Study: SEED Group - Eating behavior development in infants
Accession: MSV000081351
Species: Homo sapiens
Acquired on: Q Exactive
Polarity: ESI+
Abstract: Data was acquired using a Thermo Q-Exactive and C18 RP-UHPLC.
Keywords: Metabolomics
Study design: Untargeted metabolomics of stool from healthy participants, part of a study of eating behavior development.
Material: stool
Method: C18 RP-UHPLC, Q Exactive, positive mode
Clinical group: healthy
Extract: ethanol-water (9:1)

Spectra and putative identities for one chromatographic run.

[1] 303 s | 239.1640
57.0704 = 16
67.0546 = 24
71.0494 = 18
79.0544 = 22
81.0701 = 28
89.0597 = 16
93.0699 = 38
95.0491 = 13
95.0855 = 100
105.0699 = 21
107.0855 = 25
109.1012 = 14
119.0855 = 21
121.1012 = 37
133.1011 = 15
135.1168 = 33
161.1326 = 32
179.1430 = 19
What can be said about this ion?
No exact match. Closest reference: FA 18:3;O ([M+H]+ 295.2268), shifted by -56.0626 (-C4H8). Formula C14H22O3, [M+H]+. The formula is firmer than the structure.
Peak assignments: 57.0704 C4H9+ | 67.0546 C5H7+ | 71.0494 C4H7O+ | 79.0544 C6H7+ | 81.0701 C6H9+ | 93.0699 C7H9+ | 95.0491 C6H7O+ | 95.0855 C7H11+ | 105.0699 C8H9+ | 107.0855 C8H11+ | 109.1012 C8H13+ | 119.0855 C9H11+ | 121.1012 C9H13+ | 135.1168 C10H15+ | 161.1326 C12H17+ (C2H6O3 lost) | 179.1430 C12H19O+ (C2H4O2 lost)

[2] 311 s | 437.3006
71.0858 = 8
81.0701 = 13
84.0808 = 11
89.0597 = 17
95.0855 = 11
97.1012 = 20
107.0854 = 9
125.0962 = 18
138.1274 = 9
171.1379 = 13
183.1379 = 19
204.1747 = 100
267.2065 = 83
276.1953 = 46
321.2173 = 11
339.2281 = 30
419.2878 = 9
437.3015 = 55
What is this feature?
Tentative composition C24H41N2O5+. (p = 0.64).
Peak assignments: 71.0858 C5H11+ | 81.0701 C6H9+ | 84.0808 C5H10N+ | 95.0855 C7H11+ | 97.1012 C7H13+ | 107.0854 C8H11+ | 125.0962 C8H13O+ | 138.1274 C9H16N+ | 171.1379 C10H19O2+ | 183.1379 C11H19O2+ | 204.1747 C14H22N+ | 267.2065 C15H27N2O2+ | 276.1953 C17H26NO2+ | 321.2173 C18H29N2O3+ | 339.2281 C18H31N2O4+ (C6H10O lost) | 437.3015 precursor

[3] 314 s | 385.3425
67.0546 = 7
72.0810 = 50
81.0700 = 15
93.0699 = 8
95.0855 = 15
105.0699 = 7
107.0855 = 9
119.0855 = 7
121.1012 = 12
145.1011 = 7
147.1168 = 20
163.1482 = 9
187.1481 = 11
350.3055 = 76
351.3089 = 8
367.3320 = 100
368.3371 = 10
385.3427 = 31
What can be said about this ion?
Likely formula C22H44N2O3 ([M+H]+, ion C22H45N2O3+). (p = 0.95).
Peak assignments: 67.0546 C5H7+ | 72.0810 C4H10N+ | 81.0700 C6H9+ | 93.0699 C7H9+ | 95.0855 C7H11+ | 105.0699 C8H9+ | 107.0855 C8H11+ | 119.0855 C9H11+ | 121.1012 C9H13+ | 145.1011 C11H13+ | 147.1168 C11H15+ | 163.1482 C12H19+ | 187.1481 C14H19+ | 350.3055 C22H40NO2+ (H2O + NH3 lost) | 367.3320 C22H43N2O2+ (H2O lost) | 385.3427 precursor

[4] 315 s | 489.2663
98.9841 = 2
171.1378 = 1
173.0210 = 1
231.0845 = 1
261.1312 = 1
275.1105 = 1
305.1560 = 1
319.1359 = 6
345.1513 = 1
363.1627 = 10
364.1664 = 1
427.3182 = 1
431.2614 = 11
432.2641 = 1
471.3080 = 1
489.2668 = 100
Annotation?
Likely formula C22H42O10 ([M+Na]+, ion C22H42NaO10+). Likely class: Carboxylic acids and derivatives. (p = 0.98).
Peak assignments: 171.1378 C10H19O2+ | 231.0845 C8H16NaO6+ | 261.1312 C10H22NaO6+ | 275.1105 C10H20NaO7+ | 305.1560 C12H26NaO7+ | 319.1359 C12H24NaO8+ | 345.1513 C14H26NaO8+ | 363.1627 C14H28NaO9+ | 431.2614 C20H40NaO8+ (C2H2O2 lost) | 489.2668 precursor
Ranked candidates for C22H42O10 [M+Na]+: CCCCCCCC(=O)OCCOCCOCCOCCOCCOCCOCC(=O)O 0.43 | CCCCC(CC)C(=O)OCCOCCOCCOCCOCCOCCOCC(=O)O 0.28 | none of these 0.29

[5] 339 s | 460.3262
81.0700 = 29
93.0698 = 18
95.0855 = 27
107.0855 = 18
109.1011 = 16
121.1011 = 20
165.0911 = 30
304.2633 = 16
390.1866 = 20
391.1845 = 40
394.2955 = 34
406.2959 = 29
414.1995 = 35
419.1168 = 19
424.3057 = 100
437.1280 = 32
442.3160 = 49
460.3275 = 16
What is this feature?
Ion formula C24H46NO7+; adduct and structure open. (p = 0.94).
Peak assignments: 81.0700 C6H9+ | 93.0698 C7H9+ | 95.0855 C7H11+ | 107.0855 C8H11+ | 109.1011 C8H13+ | 121.1011 C9H13+ | 165.0911 C10H13O2+ | 394.2955 C23H40NO4+ (CH6O3 lost) | 406.2959 C24H40NO4+ (3 H2O lost) | 424.3057 C24H42NO5+ (2 H2O lost) | 442.3160 C24H44NO6+ (H2O lost) | 460.3275 precursor

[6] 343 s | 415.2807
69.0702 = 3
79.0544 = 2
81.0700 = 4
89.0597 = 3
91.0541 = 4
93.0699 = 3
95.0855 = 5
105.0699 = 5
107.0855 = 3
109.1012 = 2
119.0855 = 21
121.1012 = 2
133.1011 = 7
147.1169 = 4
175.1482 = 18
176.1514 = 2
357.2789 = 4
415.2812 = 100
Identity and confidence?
Ion formula C24H40NaO4+; adduct and structure open. (p = 0.97).
Peak assignments: 69.0702 C5H9+ | 79.0544 C6H7+ | 81.0700 C6H9+ | 91.0541 C7H7+ | 93.0699 C7H9+ | 95.0855 C7H11+ | 105.0699 C8H9+ | 107.0855 C8H11+ | 109.1012 C8H13+ | 119.0855 C9H11+ | 121.1012 C9H13+ | 147.1169 C11H15+ | 175.1482 C13H19+ | 357.2789 C24H37O2+ (H3NaO2 lost) | 415.2812 precursor

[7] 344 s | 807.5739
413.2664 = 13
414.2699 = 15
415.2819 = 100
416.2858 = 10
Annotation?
Ion formula C48H80NaO8+; adduct and structure open. Likely class: Steroids and steroid derivatives. (p = 1.00).
Peak assignments: 413.2664 C24H38NaO4+ | 415.2819 C24H40NaO4+

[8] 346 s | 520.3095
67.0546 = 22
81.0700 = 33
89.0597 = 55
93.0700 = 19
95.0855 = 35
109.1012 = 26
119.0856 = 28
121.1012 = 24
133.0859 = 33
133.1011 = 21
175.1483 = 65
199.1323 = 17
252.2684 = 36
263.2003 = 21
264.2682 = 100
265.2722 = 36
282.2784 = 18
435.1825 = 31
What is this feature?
Ion formula C23H47NNaO10+; adduct and structure open. Another ion of the same compound would help confirm this. (p = 0.91).
Peak assignments: 67.0546 C5H7+ | 81.0700 C6H9+ | 89.0597 C4H9O2+ | 93.0700 C7H9+ | 95.0855 C7H11+ | 109.1012 C8H13+ | 119.0856 C9H11+ | 121.1012 C9H13+ | 175.1483 C13H19+ | 199.1323 C11H19O3+ | 252.2684 C17H34N+ | 263.2003 C17H27O2+ | 264.2682 C18H34N+ | 282.2784 C18H36NO+

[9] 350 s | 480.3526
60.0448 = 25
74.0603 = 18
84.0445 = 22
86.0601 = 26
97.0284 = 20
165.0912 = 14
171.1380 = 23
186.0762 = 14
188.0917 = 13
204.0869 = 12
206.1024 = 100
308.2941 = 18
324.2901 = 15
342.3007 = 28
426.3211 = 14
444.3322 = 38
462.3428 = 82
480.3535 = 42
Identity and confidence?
Ion formula C24H50NO8+; adduct and structure open. (p = 0.98).
Peak assignments: 60.0448 C2H6NO+ | 74.0603 C3H8NO+ | 84.0445 C4H6NO+ | 86.0601 C4H8NO+ | 97.0284 C5H5O2+ | 165.0912 C10H13O2+ | 171.1380 C10H19O2+ | 186.0762 C8H12NO4+ | 188.0917 C8H14NO4+ | 204.0869 C8H14NO5+ | 206.1024 C8H16NO5+ | 342.3007 C20H40NO3+ | 426.3211 C24H44NO5+ (3 H2O lost) | 444.3322 C24H46NO6+ (2 H2O lost) | 462.3428 C24H48NO7+ (H2O lost) | 480.3535 precursor

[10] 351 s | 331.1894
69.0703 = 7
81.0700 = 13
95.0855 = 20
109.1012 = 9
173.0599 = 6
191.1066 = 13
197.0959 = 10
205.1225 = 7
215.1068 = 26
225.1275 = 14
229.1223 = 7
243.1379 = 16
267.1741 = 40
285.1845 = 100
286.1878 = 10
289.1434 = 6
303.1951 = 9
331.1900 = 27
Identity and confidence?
Formula C20H26O4, ion [M+H]+. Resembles carnosol (Oc1c(O)c(C(C)C)cc2c1C13CCCC(C)(C)C1CC2OC3=O) but not peak for peak; possibly an isomer. (Prenol lipids).
Peak assignments: 173.0599 C11H9O2+ | 191.1066 C12H15O2+ | 197.0959 C14H13O+ | 205.1225 C13H17O2+ | 215.1068 C14H15O2+ | 225.1275 C16H17O+ | 229.1223 C15H17O2+ | 243.1379 C16H19O2+ (C4H8O2 lost) | 267.1741 C19H23O+ (CH2O2 + H2O lost) | 285.1845 C19H25O2+ (CH2O2 lost) | 289.1434 C17H21O4+ (C3H6 lost) | 303.1951 C19H27O3+ (CO lost) | 331.1900 precursor

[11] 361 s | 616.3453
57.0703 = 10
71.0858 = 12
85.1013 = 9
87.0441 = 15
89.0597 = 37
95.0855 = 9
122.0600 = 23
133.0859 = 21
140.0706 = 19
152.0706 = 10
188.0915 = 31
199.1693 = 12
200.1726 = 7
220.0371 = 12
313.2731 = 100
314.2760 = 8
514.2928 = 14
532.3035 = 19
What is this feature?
Likely formula C27H54NO12P ([M+H]+, ion C27H55NO12P+). Likely class: Glycerophospholipids. (p = 0.92).
Peak assignments: 57.0703 C4H9+ | 71.0858 C5H11+ | 85.1013 C6H13+ | 87.0441 C4H7O2+ | 89.0597 C4H9O2+ | 95.0855 C7H11+ | 122.0600 C7H8NO+ | 140.0706 C7H10NO2+ | 152.0706 C8H10NO2+ | 188.0915 C8H14NO4+ | 199.1693 C12H23O2+ | 220.0371 C7H11NO5P+ | 313.2731 C19H37O3+ | 514.2928 C26H45NO7P+ | 532.3035 C26H47NO8P+ (CH8O4 lost)
Ranked candidates for C27H54NO12P [M+H]+: CCCCCCCCCCCCCCCC(=O)OCC(O)COP(=O)(O)OCCNCC1(O)OCC(O)C(O)C1O 0.23 | CCCCCCCCCCCCCCCC(=O)OC(CO)COP(=O)(O)OCCNCC1(O)OCC(O)C(O)C1O 0.09 | none of these 0.68

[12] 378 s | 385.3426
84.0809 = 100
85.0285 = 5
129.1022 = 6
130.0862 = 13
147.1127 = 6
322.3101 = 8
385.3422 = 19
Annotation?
Likely formula C22H44N2O3 ([M+H]+, ion C22H45N2O3+). Likely class: Carboxylic acids and derivatives. (p = 0.99).
Peak assignments: 84.0809 C5H10N+ | 85.0285 C4H5O2+ | 129.1022 C6H13N2O+ | 130.0862 C6H12NO2+ | 147.1127 C6H15N2O2+ | 322.3101 C21H40NO+ (CH5NO2 lost) | 385.3422 precursor
Ranked candidates for C22H44N2O3 [M+H]+: 2-amino-6-(hexadecanoylamino)hexanoic acid, CCCCCCCCCCCCCCCC(=O)NCCCCC(N)C(=O)O 0.18 | Lys-C16:0, CCCCCCCCCCCCCCCC(=O)NC(CCCCN)C(=O)O 0.12 | none of these 0.70

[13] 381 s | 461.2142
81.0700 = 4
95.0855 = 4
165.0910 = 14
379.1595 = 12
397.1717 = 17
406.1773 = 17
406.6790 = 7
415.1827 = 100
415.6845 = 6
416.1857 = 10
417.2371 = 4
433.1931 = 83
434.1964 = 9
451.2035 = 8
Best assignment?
Unassigned.

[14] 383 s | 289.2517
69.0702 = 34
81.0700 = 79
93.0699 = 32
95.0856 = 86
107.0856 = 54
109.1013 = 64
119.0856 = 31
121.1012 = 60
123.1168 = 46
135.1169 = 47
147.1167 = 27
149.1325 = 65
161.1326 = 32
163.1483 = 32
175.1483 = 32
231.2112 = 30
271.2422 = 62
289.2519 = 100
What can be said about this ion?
Ion formula C20H33O+; adduct and structure open. (p = 1.00).
Peak assignments: 69.0702 C5H9+ | 81.0700 C6H9+ | 93.0699 C7H9+ | 95.0856 C7H11+ | 107.0856 C8H11+ | 109.1013 C8H13+ | 119.0856 C9H11+ | 121.1012 C9H13+ | 123.1168 C9H15+ | 135.1169 C10H15+ | 147.1167 C11H15+ | 149.1325 C11H17+ | 161.1326 C12H17+ | 163.1483 C12H19+ | 175.1483 C13H19+ | 231.2112 C17H27+ (C3H6O lost) | 271.2422 C20H31+ (H2O lost) | 289.2519 precursor

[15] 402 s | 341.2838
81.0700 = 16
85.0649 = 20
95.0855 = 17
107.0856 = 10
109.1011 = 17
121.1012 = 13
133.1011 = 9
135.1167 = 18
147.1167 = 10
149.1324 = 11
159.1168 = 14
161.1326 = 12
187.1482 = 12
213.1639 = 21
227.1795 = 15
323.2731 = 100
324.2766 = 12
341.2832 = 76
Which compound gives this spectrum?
Ion formula C24H37O+; adduct and structure open. Likely class: Steroids and steroid derivatives. (p = 1.00).
Peak assignments: 81.0700 C6H9+ | 85.0649 C5H9O+ | 95.0855 C7H11+ | 107.0856 C8H11+ | 109.1011 C8H13+ | 121.1012 C9H13+ | 135.1167 C10H15+ | 147.1167 C11H15+ | 149.1324 C11H17+ | 159.1168 C12H15+ | 161.1326 C12H17+ | 187.1482 C14H19+ | 213.1639 C16H21+ | 227.1795 C17H23+ | 323.2731 C24H35+ (H2O lost) | 341.2832 precursor

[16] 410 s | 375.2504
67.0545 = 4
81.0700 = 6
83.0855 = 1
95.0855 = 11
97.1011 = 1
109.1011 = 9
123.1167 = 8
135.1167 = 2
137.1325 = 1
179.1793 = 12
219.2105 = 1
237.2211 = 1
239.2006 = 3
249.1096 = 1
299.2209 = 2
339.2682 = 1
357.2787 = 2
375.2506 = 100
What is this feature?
Likely formula C21H36O4 ([M+Na]+, ion C21H36NaO4+). Another ion of the same compound would help confirm this. (p = 0.91).
Peak assignments: 67.0545 C5H7+ | 81.0700 C6H9+ | 83.0855 C6H11+ | 95.0855 C7H11+ | 97.1011 C7H13+ | 109.1011 C8H13+ | 123.1167 C9H15+ | 135.1167 C10H15+ | 137.1325 C10H17+ | 179.1793 C13H23+ | 219.2105 C16H27+ | 237.2211 C16H29O+ | 239.2006 C15H27O2+ | 249.1096 C12H18NaO4+ | 299.2209 C17H31O4+ (C4H5Na lost) | 375.2506 precursor

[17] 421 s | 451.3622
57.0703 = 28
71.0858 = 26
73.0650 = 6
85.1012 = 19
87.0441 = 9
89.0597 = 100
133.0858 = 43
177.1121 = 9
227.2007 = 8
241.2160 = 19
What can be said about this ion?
Level 3: related to the [M+H]+ ion of Laureth-5, CCCCCCCCCCCCOCCOCCOCCOCCOCCO, with +C2H4O (+44.0262 Da). That gives C24H50O7 ([M+H]+). The formula is firmer than the structure.
Peak assignments: 57.0703 C4H9+ | 71.0858 C5H11+ | 73.0650 C4H9O+ | 85.1012 C6H13+ | 87.0441 C4H7O2+

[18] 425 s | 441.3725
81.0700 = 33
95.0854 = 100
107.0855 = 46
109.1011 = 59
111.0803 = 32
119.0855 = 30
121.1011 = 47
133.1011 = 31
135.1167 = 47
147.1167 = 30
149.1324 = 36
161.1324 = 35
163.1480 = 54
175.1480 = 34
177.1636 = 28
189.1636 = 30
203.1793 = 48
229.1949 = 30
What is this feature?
Ion formula C30H49O2+; adduct and structure open. Likely class: Prenol lipids. (p = 1.00).
Peak assignments: 81.0700 C6H9+ | 95.0854 C7H11+ | 107.0855 C8H11+ | 109.1011 C8H13+ | 111.0803 C7H11O+ | 119.0855 C9H11+ | 121.1011 C9H13+ | 135.1167 C10H15+ | 147.1167 C11H15+ | 149.1324 C11H17+ | 161.1324 C12H17+ | 163.1480 C12H19+ | 175.1480 C13H19+ | 177.1636 C13H21+ | 189.1636 C14H21+ | 203.1793 C15H23+ | 229.1949 C17H25+

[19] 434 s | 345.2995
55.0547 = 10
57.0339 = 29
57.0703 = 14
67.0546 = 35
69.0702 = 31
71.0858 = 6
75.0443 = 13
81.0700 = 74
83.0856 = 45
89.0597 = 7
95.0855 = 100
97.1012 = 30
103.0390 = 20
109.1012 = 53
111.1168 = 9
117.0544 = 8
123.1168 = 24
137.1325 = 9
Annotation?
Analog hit: MG 18:0 | [M+H]+ | delta -14.0157 | -CH2. That gives C20H40O4 ([M+H]+). The scaffold is a hypothesis.
Peak assignments: 55.0547 C4H7+ | 57.0339 C3H5O+ | 57.0703 C4H9+ | 67.0546 C5H7+ | 69.0702 C5H9+ | 71.0858 C5H11+ | 75.0443 C3H7O2+ | 81.0700 C6H9+ | 83.0856 C6H11+ | 95.0855 C7H11+ | 97.1012 C7H13+ | 109.1012 C8H13+ | 111.1168 C8H15+ | 123.1168 C9H15+ | 137.1325 C10H17+

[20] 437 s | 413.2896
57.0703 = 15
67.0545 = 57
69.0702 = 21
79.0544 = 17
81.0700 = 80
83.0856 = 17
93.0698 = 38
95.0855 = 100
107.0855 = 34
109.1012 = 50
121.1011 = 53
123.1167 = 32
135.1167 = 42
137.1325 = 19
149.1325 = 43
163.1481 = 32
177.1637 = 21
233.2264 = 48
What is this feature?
Tentative composition C23H41O6+. (p = 0.64).
Peak assignments: 57.0703 C4H9+ | 67.0545 C5H7+ | 69.0702 C5H9+ | 79.0544 C6H7+ | 81.0700 C6H9+ | 83.0856 C6H11+ | 93.0698 C7H9+ | 95.0855 C7H11+ | 107.0855 C8H11+ | 109.1012 C8H13+ | 121.1011 C9H13+ | 123.1167 C9H15+ | 135.1167 C10H15+ | 137.1325 C10H17+ | 149.1325 C11H17+ | 163.1481 C12H19+ | 177.1637 C13H21+ | 233.2264 C17H29+
Ranked candidates for C23H40O6 [M+H]+: 2,4-diacetyloxyheptadec-16-enyl acetate, C=CCCCCCCCCCCCC(CC(COC(C)=O)OC(C)=O)OC(C)=O 0.22 | none of these 0.78

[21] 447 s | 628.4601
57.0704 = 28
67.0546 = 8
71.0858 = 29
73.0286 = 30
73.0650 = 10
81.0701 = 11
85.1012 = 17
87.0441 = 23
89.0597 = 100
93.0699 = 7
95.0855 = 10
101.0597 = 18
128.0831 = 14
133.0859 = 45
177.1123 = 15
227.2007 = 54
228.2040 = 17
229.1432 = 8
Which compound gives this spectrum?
Likely formula C31H62O11 ([M+NH4]+, ion C31H66NO11+). (p = 0.99).
Peak assignments: 57.0704 C4H9+ | 67.0546 C5H7+ | 71.0858 C5H11+ | 73.0286 C3H5O2+ | 73.0650 C4H9O+ | 81.0701 C6H9+ | 85.1012 C6H13+ | 87.0441 C4H7O2+ | 89.0597 C4H9O2+ | 93.0699 C7H9+ | 95.0855 C7H11+ | 101.0597 C5H9O2+ | 177.1123 C8H17O4+ | 227.2007 C14H27O2+ | 229.1432 C12H21O4+
Ranked candidates for C31H62O11 [M+NH4]+: CCCCCCCCCCCC(=O)OCCOCCOCCOCCOCCOCCOCCOCCOCCOC 0.30 | none of these 0.70

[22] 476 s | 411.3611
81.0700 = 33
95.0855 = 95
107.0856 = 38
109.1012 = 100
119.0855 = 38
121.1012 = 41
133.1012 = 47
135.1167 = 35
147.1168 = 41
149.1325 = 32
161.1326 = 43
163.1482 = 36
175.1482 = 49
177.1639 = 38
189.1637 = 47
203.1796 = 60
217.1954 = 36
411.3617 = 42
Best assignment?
Ion formula C29H47O+; adduct and structure open. Likely class: Prenol lipids. (p = 1.00).
Peak assignments: 81.0700 C6H9+ | 95.0855 C7H11+ | 107.0856 C8H11+ | 109.1012 C8H13+ | 119.0855 C9H11+ | 121.1012 C9H13+ | 135.1167 C10H15+ | 147.1168 C11H15+ | 149.1325 C11H17+ | 161.1326 C12H17+ | 163.1482 C12H19+ | 175.1482 C13H19+ | 177.1639 C13H21+ | 189.1637 C14H21+ | 203.1796 C15H23+ | 217.1954 C16H25+ | 411.3617 precursor

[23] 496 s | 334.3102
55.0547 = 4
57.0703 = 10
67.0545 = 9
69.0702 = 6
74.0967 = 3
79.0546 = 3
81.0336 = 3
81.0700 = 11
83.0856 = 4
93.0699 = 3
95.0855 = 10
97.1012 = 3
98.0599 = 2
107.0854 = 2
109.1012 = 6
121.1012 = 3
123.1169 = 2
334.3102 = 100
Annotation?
Ion formula C22H40NO+; adduct and structure open. Likely class: Fatty Acyls. (p = 1.00).
Peak assignments: 55.0547 C4H7+ | 57.0703 C4H9+ | 67.0545 C5H7+ | 69.0702 C5H9+ | 74.0967 C4H12N+ | 79.0546 C6H7+ | 81.0336 C5H5O+ | 81.0700 C6H9+ | 83.0856 C6H11+ | 93.0699 C7H9+ | 95.0855 C7H11+ | 97.1012 C7H13+ | 98.0599 C5H8NO+ | 107.0854 C8H11+ | 109.1012 C8H13+ | 121.1012 C9H13+ | 123.1169 C9H15+ | 334.3102 precursor

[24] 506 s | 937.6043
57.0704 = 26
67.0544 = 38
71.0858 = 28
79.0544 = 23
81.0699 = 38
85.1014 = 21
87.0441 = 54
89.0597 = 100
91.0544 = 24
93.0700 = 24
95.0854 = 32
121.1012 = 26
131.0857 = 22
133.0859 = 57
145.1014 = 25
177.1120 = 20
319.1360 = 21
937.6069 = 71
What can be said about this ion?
Likely formula C46H90O17 ([M+Na]+, ion C46H90NaO17+). Likely class: Carboxylic acids and derivatives. Another ion of the same compound would help confirm this. (p = 0.91).
Peak assignments: 57.0704 C4H9+ | 67.0544 C5H7+ | 71.0858 C5H11+ | 79.0544 C6H7+ | 81.0699 C6H9+ | 85.1014 C6H13+ | 87.0441 C4H7O2+ | 89.0597 C4H9O2+ | 91.0544 C7H7+ | 93.0700 C7H9+ | 95.0854 C7H11+ | 121.1012 C9H13+ | 131.0857 C10H11+ | 145.1014 C11H13+ | 177.1120 C8H17O4+ | 319.1360 C12H24NaO8+ | 937.6069 precursor

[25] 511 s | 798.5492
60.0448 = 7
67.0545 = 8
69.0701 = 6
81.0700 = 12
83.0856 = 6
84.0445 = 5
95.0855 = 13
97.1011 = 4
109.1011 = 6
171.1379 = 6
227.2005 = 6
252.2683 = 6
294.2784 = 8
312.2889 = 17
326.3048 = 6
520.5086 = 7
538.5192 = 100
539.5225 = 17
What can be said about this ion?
Likely formula C40H80NO12P ([M+H]+, ion C40H81NO12P+). Likely class: Sphingolipids. (p = 0.96).
Peak assignments: 60.0448 C2H6NO+ | 67.0545 C5H7+ | 69.0701 C5H9+ | 81.0700 C6H9+ | 83.0856 C6H11+ | 84.0445 C4H6NO+ | 95.0855 C7H11+ | 97.1011 C7H13+ | 109.1011 C8H13+ | 171.1379 C10H19O2+ | 227.2005 C14H27O2+ | 252.2683 C17H34N+ | 294.2784 C19H36NO+ | 312.2889 C19H38NO2+ | 326.3048 C20H40NO2+ | 520.5086 C34H66NO2+ | 538.5192 C34H68NO3+

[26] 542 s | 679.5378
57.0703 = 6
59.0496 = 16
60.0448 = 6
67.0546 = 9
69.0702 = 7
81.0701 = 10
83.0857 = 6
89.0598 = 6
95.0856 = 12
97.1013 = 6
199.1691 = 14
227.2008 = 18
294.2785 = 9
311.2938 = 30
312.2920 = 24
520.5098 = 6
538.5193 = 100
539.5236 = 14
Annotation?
Likely formula C36H75N2O7P ([M+H]+, ion C36H76N2O7P+). Likely class: Organic phosphoric acids and derivatives. (p = 0.93).
Peak assignments: 57.0703 C4H9+ | 59.0496 C3H7O+ | 60.0448 C2H6NO+ | 67.0546 C5H7+ | 69.0702 C5H9+ | 81.0701 C6H9+ | 83.0857 C6H11+ | 95.0856 C7H11+ | 97.1013 C7H13+ | 199.1691 C12H23O2+ | 227.2008 C14H27O2+ | 294.2785 C19H36NO+ | 311.2938 C20H39O2+ | 520.5098 C34H66NO2+ | 538.5193 C34H68NO3+

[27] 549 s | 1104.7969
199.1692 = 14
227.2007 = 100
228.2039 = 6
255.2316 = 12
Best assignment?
Unassigned.

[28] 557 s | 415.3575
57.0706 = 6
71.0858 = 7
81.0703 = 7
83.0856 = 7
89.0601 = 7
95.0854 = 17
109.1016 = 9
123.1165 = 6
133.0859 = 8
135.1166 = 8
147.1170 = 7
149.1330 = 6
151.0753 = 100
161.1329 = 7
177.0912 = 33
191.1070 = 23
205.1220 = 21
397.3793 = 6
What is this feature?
Ion formula C28H47O2+; adduct and structure open. (p = 0.99).
Peak assignments: 57.0706 C4H9+ | 71.0858 C5H11+ | 81.0703 C6H9+ | 83.0856 C6H11+ | 95.0854 C7H11+ | 109.1016 C8H13+ | 123.1165 C9H15+ | 135.1166 C10H15+ | 147.1170 C11H15+ | 149.1330 C11H17+ | 151.0753 C9H11O2+ | 161.1329 C12H17+ | 177.0912 C11H13O2+ | 191.1070 C12H15O2+ | 205.1220 C13H17O2+
Ranked candidates for C28H46O2 [M+H]+: CC(C)=CCCC(C)CCCC(C)CCCC1(C)CCc2cc(O)c(C)c(C)c2O1 0.14 | CC(C)=CCCC(C)CCCC(C)CCCC1(C)CCc2c(C)c(O)cc(C)c2O1 0.07 | none of these 0.79

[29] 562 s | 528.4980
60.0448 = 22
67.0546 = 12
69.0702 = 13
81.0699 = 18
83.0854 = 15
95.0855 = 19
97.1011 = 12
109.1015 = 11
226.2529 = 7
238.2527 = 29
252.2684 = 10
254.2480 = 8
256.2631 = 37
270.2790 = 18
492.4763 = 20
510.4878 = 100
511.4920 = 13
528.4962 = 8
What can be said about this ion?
Likely formula C32H65NO4 ([M+H]+, ion C32H66NO4+). Likely class: Sphingolipids. (p = 0.99).
Peak assignments: 60.0448 C2H6NO+ | 67.0546 C5H7+ | 69.0702 C5H9+ | 81.0699 C6H9+ | 83.0854 C6H11+ | 95.0855 C7H11+ | 97.1011 C7H13+ | 109.1015 C8H13+ | 226.2529 C15H32N+ | 238.2527 C16H32N+ | 252.2684 C17H34N+ | 254.2480 C16H32NO+ | 256.2631 C16H34NO+ | 270.2790 C17H36NO+ | 492.4763 C32H62NO2+ (2 H2O lost) | 510.4878 C32H64NO3+ (H2O lost) | 528.4962 precursor

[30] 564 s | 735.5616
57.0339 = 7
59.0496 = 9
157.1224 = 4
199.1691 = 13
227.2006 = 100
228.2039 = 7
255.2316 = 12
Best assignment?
Ion formula C40H79O11+; adduct and structure open. Another ion of the same compound would help confirm this. (p = 0.95).
Peak assignments: 57.0339 C3H5O+ | 59.0496 C3H7O+ | 157.1224 C9H17O2+ | 199.1691 C12H23O2+ | 227.2006 C14H27O2+ | 255.2316 C16H31O2+
